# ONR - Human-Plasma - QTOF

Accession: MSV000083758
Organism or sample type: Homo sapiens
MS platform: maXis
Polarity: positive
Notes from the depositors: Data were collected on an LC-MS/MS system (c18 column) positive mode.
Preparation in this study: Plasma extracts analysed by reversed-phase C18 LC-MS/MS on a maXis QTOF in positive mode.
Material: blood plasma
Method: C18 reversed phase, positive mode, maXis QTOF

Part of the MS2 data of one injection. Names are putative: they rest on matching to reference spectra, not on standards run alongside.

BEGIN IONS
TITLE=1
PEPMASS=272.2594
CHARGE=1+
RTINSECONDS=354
254.2488 100 C16H32NO+
86.0592 14 C4H8NO+
100.0755 14 C5H10NO+
255.2531 12
118.0857 8 C5H12NO2+
106.0883 7
71.0856 5 C5H11+
END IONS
Likely formula C16H33NO2 ([M+H]+, ion C16H34NO2+).
Chance of each structure for C16H33NO2 [M+H]+: 0.11 CCCCCCCCCCCCN1CCOC(O)C1 (in silico); 0.89 something else

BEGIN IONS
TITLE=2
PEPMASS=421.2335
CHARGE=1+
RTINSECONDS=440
421.2328 100 C18H39NaO7P+ (precursor)
321.1441 73 C12H27NaO6P+
146.9811 44 C2H5NaO4P+
221.0563 26
203.0453 10 C6H13NaO4P+
322.1476 9
141.0887 8 C6H14NaO2+
419.1808 7
222.0571 2
END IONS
Tri(butoxyethyl)phosphate, C18H39O7P, [M+Na]+, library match (level 2). SMILES CCCCOCCOP(=O)(OCCOCCCC)OCCOCCCC. Compound class: Organic acids and derivatives > Organic phosphoric acids and derivatives.

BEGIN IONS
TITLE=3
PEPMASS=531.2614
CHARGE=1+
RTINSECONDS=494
531.2623 100 C33H34F3N2O+ (precursor)
361.2332 3
375.1696 3 C21H22F3N2O+
431.2410 2 C29H31F2N+•
197.0776 2 C11H11F2O+
319.1069 2 C17H14F3N2O+
END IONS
Formula C33H33F3N2O ([M+H]+), rings plus double bonds: 17. No structure assigned.

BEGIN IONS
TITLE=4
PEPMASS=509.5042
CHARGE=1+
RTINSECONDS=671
254.2480 100 C16H32NO+
282.2795 96 C18H36NO+
226.2163 34 C14H28NO+
299.3049 19 C18H39N2O+
310.3107 19 C20H40NO+
271.2732 16
283.2823 15
255.2518 14
281.2951 14 C18H37N2+
253.2653 12
507.3272 8
209.0779 6
123.0403 6
309.3232 6
327.3374 5 C20H43N2O+
237.1093 4
137.0560 3
227.2199 3
205.0811 3
295.1509 3
437.2233 3
225.2326 3
END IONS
Likely formula C32H64N2O2 ([M+H]+, ion C32H65N2O2+). Likely class: Fatty Acyls.
Chance of each structure for C32H64N2O2 [M+H]+: 0.50 N-[2-(tetradecanoylamino)ethyl]hexadecanamide, CCCCCCCCCCCCCCCC(=O)NCCNC(=O)CCCCCCCCCCCCC; 0.50 something else
